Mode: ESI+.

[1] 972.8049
strong (>30%): 972.802 [C63H106NO6+ (precursor)]
medium (5-30%): 627.535 [C41H71O4+] 651.535 [C43H71O4+] 671.503 [C45H67O4+] 955.774 [C63H103O6+ (NH3 lost)]
weak (<5%): 203.179 [C15H23+] 269.227 [C20H29+] 287.237 [C20H31O+] 293.227 311.238 [C22H31O+] 341.306 [C21H41O3+] 385.274 599.504 625.518 [C41H69O4+] 653.554 675.555 [C42H75O6+] 969.696
Identity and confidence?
[M+NH4]+ of TG 60:10, C63H102O6 (rule-based lipid annotation). Only the total of carbons and double bonds is known. It comes off at 10.3 min.

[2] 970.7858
strong (>30%): 970.786 [C63H104NO6+ (precursor)]
medium (5-30%): 623.503 [C41H67O4+] 625.520 [C41H69O4+] 649.520 [C43H69O4+] 671.502 [C45H67O4+] 953.759 [C63H101O6+ (NH3 lost)]
weak (<5%): 203.180 269.227 [C20H29+] 287.238 293.226 311.237 [C22H31O+] 313.267 339.290 [C21H39O3+] 385.270 627.533 651.536 [C43H71O4+] 697.517 [C47H69O4+] 967.700
What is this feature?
Lipid: TG 60:11 (C63H100O6, [M+NH4]+). It comes off at 10.0 min.

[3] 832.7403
strong (>30%): 832.741 [C52H98NO6+ (precursor)]
medium (5-30%): 533.457 [C34H61O4+] 535.473 [C34H63O4+] 537.488 [C34H65O4+] 547.472 [C35H63O4+] 559.473 [C36H63O4+] 561.488 [C36H65O4+] 573.489 [C37H65O4+] 575.505 [C37H67O4+] 587.504 [C38H67O4+] 815.714 [C52H95O6+ (NH3 lost)]
weak (<5%): 545.454 [C35H61O4+] 549.488 [C35H65O4+] 550.554 [C36H72NO2+] 563.501 [C36H67O4+] 589.522 [C38H69O4+] 601.521 [C39H69O4+] 797.703 [C52H93O5+ (H2O + NH3 lost)]
Annotation?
[M+NH4]+ of TG 49:3, C52H94O6 (rule-based lipid annotation). It comes off at 10.0 min.

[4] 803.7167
strong (>30%): 803.710 [C51H95O6+ (precursor)]
medium (5-30%): 521.454 [C33H61O4+] 523.474 [C33H63O4+] 547.473 [C35H63O4+] 549.494 575.501 [C37H67O4+]
weak (<5%): 184.070 237.223 263.232 313.281 413.267 551.505 [C35H67O4+] 577.520 [C37H69O4+] 603.521 785.670 785.715 786.718 786.747
Identity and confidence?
C51H95O6+; most likely C51H94O6 as [M+H]+. No structure assigned. Likely class: Glycerolipids. Confidence 0.96. It comes off at 10.1 min.

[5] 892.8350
strong (>30%): 892.829 [C56H110NO6+ (precursor)]
medium (5-30%): 88.113 577.518 [C37H69O4+]
weak (<5%): 262.253 549.491 575.505 579.533 [C37H71O4+] 605.552 [C39H73O4+] 612.608 619.529 857.711 875.755 889.985
Best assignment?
Composition C56H110NO6+; not identified further. Likely class: Glycerolipids. Confidence 0.95. It comes off at 10.3 min.

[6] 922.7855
strong (>30%): 575.504 [C37H67O4+] 601.519 [C39H69O4+] 623.504 [C41H67O4+] 625.519 [C41H69O4+] 649.520 [C43H69O4+] 905.761 [C59H101O6+ (NH3 lost)] 922.787 [C59H104NO6+ (precursor)]
medium (5-30%): 269.227 [C20H29+] 287.238 [C20H31O+] 313.258 337.275 [C21H37O3+] 339.290 [C21H39O3+] 599.505 [C39H67O4+] 603.534 [C39H71O4+] 887.749 [C59H99O5+ (H2O + NH3 lost)]
weak (<5%): 203.179 [C15H23+] 651.535 [C43H71O4+] 919.848
What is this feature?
Level 3: TG 56:7 | C59H100O6 | [M+NH4]+. Sum composition; the individual chains are not resolved. It comes off at 10.2 min.

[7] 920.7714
strong (>30%): 599.504 [C39H67O4+] 601.519 [C39H69O4+] 623.504 [C41H67O4+] 903.746 [C59H99O6+ (NH3 lost)] 920.770 [C59H102NO6+ (precursor)]
medium (5-30%): 337.274 [C21H37O3+] 573.489 [C37H65O4+] 621.490 [C41H65O4+] 625.521 [C41H69O4+] 647.503 [C43H67O4+]
weak (<5%): 203.179 [C15H23+] 269.227 [C20H29+] 285.223 [C20H29O+] 287.237 [C20H31O+] 339.290 [C21H39O3+] 649.518 [C43H69O4+] 885.736 [C59H97O5+ (H2O + NH3 lost)] 917.831
Annotation?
Lipid: TG 56:8 (C59H98O6, [M+NH4]+). It comes off at 10.0 min.

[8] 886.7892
strong (>30%): 589.520 [C38H69O4+] 886.789 [C56H104NO6+ (precursor)]
medium (5-30%): 587.504 [C38H67O4+] 591.534 [C38H71O4+] 599.504 [C39H67O4+] 601.520 [C39H69O4+] 613.518 [C40H69O4+] 868.849 869.760 [C56H101O6+ (NH3 lost)]
weak (<5%): 264.268 [C18H34N+] 563.502 [C36H67O4+] 573.490 [C37H65O4+] 575.501 [C37H67O4+] 577.517 [C37H69O4+] 603.532 [C39H71O4+] 612.605 627.529 851.754 [C56H99O5+ (H2O + NH3 lost)]
Annotation?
Level 3: TG 53:4 | C56H100O6 | [M+NH4]+. It comes off at 10.3 min.

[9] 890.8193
strong (>30%): 890.808 [C56H108NO6+ (precursor)]
medium (5-30%): 88.113 575.501 [C37H67O4+] 577.520 [C37H69O4+] 603.536 [C39H71O4+]
weak (<5%): 579.532 591.499 [C37H67O5+] 605.549 617.516 872.837 873.754
Identity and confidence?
Composition C56H108NO6+; not identified further. Likely class: Glycerolipids. Confidence 1.00. It comes off at 10.1 min.

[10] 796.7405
strong (>30%): 523.472 [C33H63O4+] 551.504 [C35H67O4+] 796.740 [C49H98NO6+ (precursor)]
medium (5-30%): 495.442 [C31H59O4+]
weak (<5%): 239.238 579.537 [C37H71O4+]
What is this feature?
Lipid: TG 46:0 (C49H94O6, [M+NH4]+). Only the total of carbons and double bonds is known. It comes off at 10.3 min.

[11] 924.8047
strong (>30%): 577.520 [C37H69O4+] 603.535 [C39H71O4+] 625.520 [C41H69O4+] 651.536 [C43H71O4+] 907.778 [C59H103O6+ (NH3 lost)] 924.803 [C59H106NO6+ (precursor)]
medium (5-30%): 287.238 [C20H31O+] 313.257 339.291 [C21H39O3+] 575.505 [C37H67O4+] 601.521 [C39H69O4+] 623.504 [C41H67O4+] 627.537 [C41H71O4+] 889.768 [C59H101O5+ (H2O + NH3 lost)]
weak (<5%): 203.180 [C15H23+] 269.228 [C20H29+] 295.243 [C22H31+] 921.849
Identity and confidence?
triacylglycerol; TG 56:6; C59H102O6; [M+NH4]+. It comes off at 10.3 min.

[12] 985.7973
strong (>30%): 900.712 [C58H94NO6+ (C5H11N lost)] 925.716 [C60H95NO6+•] 927.745 [C61H99O6+ (C2H6N2 lost)]
medium (5-30%): 59.063 88.112 [C5H14N+] 875.725 903.696 925.654 968.773 [C63H102NO6+ (NH3 lost)]
weak (<5%): 571.477 603.513 603.539 884.752 [C59H98NO4+ (C4H7NO2 lost)] 903.740 926.653 926.682 982.634
Best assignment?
Composition C63H105N2O6+; not identified further. This ion alone may not settle the call. Confidence 0.97. It comes off at 10.0 min.

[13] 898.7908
strong (>30%): 575.503 [C37H67O4+] 599.502 [C39H67O4+] 601.517 [C39H69O4+] 603.533 [C39H71O4+] 625.519 [C41H69O4+] 881.759 [C57H101O6+ (NH3 lost)] 898.785 [C57H104NO6+ (precursor)]
medium (5-30%): 261.222 [C18H29O+] 263.238 [C18H31O+] 339.290 [C21H39O3+] 549.489 [C35H65O4+] 552.508 553.511 577.519 [C37H69O4+] 597.488 [C39H65O4+] 627.536 [C41H71O4+] 863.751 [C57H99O5+ (H2O + NH3 lost)] 895.918
Best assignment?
triacylglycerol; TG 54:5; C57H100O6; [M+NH4]+. Sum composition; the individual chains are not resolved. It comes off at 10.2 min.

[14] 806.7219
strong (>30%): 806.727 [C50H96NO6+ (precursor)]
medium (5-30%): 507.440 [C32H59O4+] 509.457 [C32H61O4+] 521.457 [C33H61O4+] 533.456 [C34H61O4+] 535.473 [C34H63O4+] 547.472 [C35H63O4+] 549.488 [C35H65O4+] 561.486 [C36H65O4+] 563.502 [C36H67O4+] 575.506 [C37H67O4+]
weak (<5%): 519.444 [C33H59O4+] 522.531 523.474 [C33H63O4+] 537.491 [C34H65O4+] 577.521 [C37H69O4+] 589.521 [C38H69O4+] 789.694 [C50H93O6+ (NH3 lost)]
Best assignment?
Level 3: TG 47:2 | C50H92O6 | [M+NH4]+. Sum composition; the individual chains are not resolved. It comes off at 10.0 min.

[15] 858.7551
strong (>30%): 858.756 [C54H100NO6+ (precursor)]
medium (5-30%): 559.472 [C36H63O4+] 561.487 [C36H65O4+] 563.503 [C36H67O4+] 573.488 [C37H65O4+] 585.487 [C38H65O4+] 599.503 [C39H67O4+] 601.518 [C39H69O4+] 603.534 [C39H71O4+] 840.816 841.729 [C54H97O6+ (NH3 lost)]
weak (<5%): 339.290 [C21H39O3+] 537.488 [C34H65O4+] 571.473 [C37H63O4+] 575.504 [C37H67O4+] 577.518 [C37H69O4+] 587.499 823.723 [C54H95O5+ (H2O + NH3 lost)]
Best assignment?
Lipid: TG 51:4 (C54H96O6, [M+NH4]+). Sum composition; the individual chains are not resolved. It comes off at 10.1 min.

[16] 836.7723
strong (>30%): 537.489 [C34H65O4+] 551.505 [C35H67O4+] 563.505 [C36H67O4+] 577.521 [C37H69O4+] 836.772 [C52H102NO6+ (precursor)]
medium (5-30%): 549.488 [C35H65O4+] 565.520 [C36H69O4+] 591.536 [C38H71O4+]
weak (<5%): 535.469 819.741
Best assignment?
Level 3: TG 49:1 | C52H98O6 | [M+NH4]+. Sum composition; the individual chains are not resolved. It comes off at 10.4 min.

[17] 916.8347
strong (>30%): 88.113 916.830 [C58H110NO6+ (precursor)]
medium (5-30%): 601.518 [C39H69O4+] 603.533 [C39H71O4+]
weak (<5%): 605.549 617.515 899.767 913.911
Best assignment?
Composition C58H110NO6+; not identified further. Likely class: Glycerolipids. Confidence 0.99. It comes off at 10.1 min.

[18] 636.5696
strong (>30%): 369.353 [C27H45+]
medium (5-30%): 147.113 600.608 601.534 [C43H69O+ (H2O + NH3 lost)] 619.642
weak (<5%): 88.114 135.116 149.129 243.201 247.245 619.615
Annotation?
cholesteryl ester; CE 16:3; C43H70O2; [M+NH4]+. Double-bond position and branching are not determined. It comes off at 10.3 min.

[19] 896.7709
strong (>30%): 597.486 [C39H65O4+] 599.501 [C39H67O4+] 601.517 [C39H69O4+] 879.743 [C57H99O6+ (NH3 lost)] 896.769 [C57H102NO6+ (precursor)]
medium (5-30%): 261.222 [C18H29O+] 263.237 [C18H31O+] 337.274 [C21H37O3+] 573.488 [C37H65O4+] 575.502 [C37H67O4+] 623.503 [C41H67O4+] 625.519 [C41H69O4+] 861.735 [C57H97O5+ (H2O + NH3 lost)] 893.911
weak (<5%): 339.290 [C21H39O3+] 550.492 551.496 603.532 [C39H71O4+]
Which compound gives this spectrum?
[M+NH4]+ of TG 54:6, C57H98O6 (rule-based lipid annotation). It comes off at 10.0 min.

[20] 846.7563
strong (>30%): 547.470 [C35H63O4+] 549.486 [C35H65O4+] 573.486 [C37H65O4+] 575.501 [C37H67O4+] 601.517 [C39H69O4+] 829.728 [C53H97O6+ (NH3 lost)] 846.754 [C53H100NO6+ (precursor)]
medium (5-30%): 237.221 [C16H29O+] 263.237 [C18H31O+] 313.275 [C19H37O3+] 577.514 603.533 [C39H71O4+] 811.719 [C53H95O5+ (H2O + NH3 lost)] 844.055
weak (<5%): 239.237 245.227 [C18H29+] 265.253 311.259 [C19H35O3+]
What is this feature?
[M+NH4]+ of TG 50:3, C53H96O6 (rule-based lipid annotation). Only the total of carbons and double bonds is known. It comes off at 10.1 min.

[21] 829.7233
strong (>30%): 829.730 [C53H97O6+ (precursor)]
medium (5-30%): 551.505 [C35H67O4+] 573.490 [C37H65O4+] 811.721 [C53H95O5+ (H2O lost)]
weak (<5%): 184.076 243.210 [C18H27+] 261.222 [C18H29O+] 313.273 [C19H37O3+] 317.250 [C21H33O2+] 499.456 517.464 [C34H61O3+] 523.468 549.493 575.491 591.510 601.516 [C39H69O4+] 811.760 827.069
Which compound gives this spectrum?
C53H97O6+; most likely C53H96O6 as [M+H]+. No structure assigned. Likely class: Glycerolipids. Confidence 0.97. It comes off at 10.2 min.

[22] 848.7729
strong (>30%): 549.486 [C35H65O4+] 551.502 [C35H67O4+] 575.502 [C37H67O4+] 577.516 [C37H69O4+] 603.534 [C39H71O4+] 848.770 [C53H102NO6+ (precursor)]
medium (5-30%): 239.236 [C16H31O+] 263.237 [C18H31O+] 265.253 [C18H33O+] 313.274 [C19H37O3+] 831.746 [C53H99O6+ (NH3 lost)] 846.066
weak (<5%): 547.475 573.673 576.508 576.890 577.072 813.736
Which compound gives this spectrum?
triacylglycerol; TG 50:2; C53H98O6; [M+NH4]+. Only the total of carbons and double bonds is known. It comes off at 10.3 min.

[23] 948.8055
strong (>30%): 948.802 [C61H106NO6+ (precursor)]
medium (5-30%): 603.536 [C39H71O4+] 627.535 [C41H71O4+] 647.502 [C43H67O4+] 649.517 [C43H69O4+] 931.774 [C61H103O6+ (NH3 lost)]
weak (<5%): 203.179 [C15H23+] 269.228 [C20H29+] 287.238 293.227 311.237 [C22H31O+] 339.291 341.303 [C21H41O3+] 361.274 601.521 [C39H69O4+] 625.516 [C41H69O4+] 651.536 [C43H71O4+] 675.531
Annotation?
triacylglycerol; TG 58:8; C61H102O6; [M+NH4]+. Only the total of carbons and double bonds is known. It comes off at 10.3 min.

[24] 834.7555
strong (>30%): 577.521 [C37H69O4+] 834.758 [C52H100NO6+ (precursor)]
medium (5-30%): 535.473 [C34H63O4+] 537.489 [C34H65O4+] 549.490 [C35H65O4+] 561.490 [C36H65O4+] 563.504 [C36H67O4+] 575.503 [C37H67O4+]
weak (<5%): 313.275 [C19H37O3+] 339.289 [C21H39O3+] 523.474 547.474 [C35H63O4+] 551.505 [C35H67O4+] 565.517 589.521 [C38H69O4+] 591.540 605.558 817.726
Annotation?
Level 3: TG 49:2 | C52H96O6 | [M+NH4]+. Sum composition; the individual chains are not resolved. It comes off at 10.3 min.

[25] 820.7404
strong (>30%): 521.455 [C33H61O4+] 523.471 [C33H63O4+] 547.470 [C35H63O4+] 549.486 [C35H65O4+] 575.502 [C37H67O4+] 577.518 [C37H69O4+] 603.534 [C39H71O4+] 820.738 [C51H98NO6+ (precursor)]
medium (5-30%): 803.713 [C51H95O6+ (NH3 lost)] 818.124
weak (<5%): 211.206 237.222 [C16H29O+] 239.237 263.237 [C18H31O+] 265.253 285.243 313.274 785.702
Best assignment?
triacylglycerol; TG 48:2; C51H94O6; [M+NH4]+. It comes off at 10.1 min.

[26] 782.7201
strong (>30%): 509.456 [C32H61O4+] 523.473 [C33H63O4+] 537.489 [C34H65O4+] 782.727 [C48H96NO6+ (precursor)]
medium (5-30%): 184.073 495.439 [C31H59O4+] 551.501 [C35H67O4+]
weak (<5%): 565.519 [C36H69O4+]
What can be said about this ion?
triacylglycerol; TG 45:0; C48H92O6; [M+NH4]+. It comes off at 10.1 min.

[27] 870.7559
strong (>30%): 571.472 [C37H63O4+] 573.487 [C37H65O4+] 575.502 [C37H67O4+] 597.487 [C39H65O4+] 599.502 [C39H67O4+] 853.728 [C55H97O6+ (NH3 lost)] 870.755 [C55H100NO6+ (precursor)]
medium (5-30%): 261.222 [C18H29O+] 263.238 [C18H31O+] 313.275 [C19H37O3+] 317.248 [C21H33O2+] 337.275 [C21H37O3+] 601.518 [C39H69O4+] 835.720 [C55H95O5+ (H2O + NH3 lost)] 867.980
weak (<5%): 547.473 [C35H63O4+] 577.518 [C37H69O4+] 625.519 [C41H69O4+]
Best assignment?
triacylglycerol; TG 52:5; C55H96O6; [M+NH4]+. It comes off at 10.0 min.

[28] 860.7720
strong (>30%): 561.490 [C36H65O4+] 563.505 [C36H67O4+] 575.505 [C37H67O4+] 587.505 [C38H67O4+] 601.521 [C39H69O4+] 860.771 [C54H102NO6+ (precursor)]
medium (5-30%): 565.521 [C36H69O4+] 573.488 [C37H65O4+] 577.521 [C37H69O4+] 589.520 [C38H69O4+] 603.537 [C39H71O4+] 843.748 [C54H99O6+ (NH3 lost)]
weak (<5%): 263.237 [C18H31O+] 313.273 339.290 537.490 825.727 858.025
Identity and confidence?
[M+NH4]+ of TG 51:3, C54H98O6 (rule-based lipid annotation). It comes off at 10.3 min.

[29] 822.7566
strong (>30%): 523.472 [C33H63O4+] 549.487 [C35H65O4+] 551.504 [C35H67O4+] 577.519 [C37H69O4+] 822.755 [C51H100NO6+ (precursor)]
medium (5-30%): 239.238 [C16H31O+] 521.458 [C33H61O4+] 551.025 805.732 [C51H97O6+ (NH3 lost)] 820.132
weak (<5%): 211.206 265.254 313.275 547.742 605.553
Best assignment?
Level 3: TG 48:1 | C51H96O6 | [M+NH4]+. Sum composition; the individual chains are not resolved. It comes off at 10.3 min.

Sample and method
Organism: Homo sapiens
Run details: clinical group: Diabetic; neuropathy: no neuropathy; method: reversed-phase LC-MS QTOF positive mode; material: plasma
Study: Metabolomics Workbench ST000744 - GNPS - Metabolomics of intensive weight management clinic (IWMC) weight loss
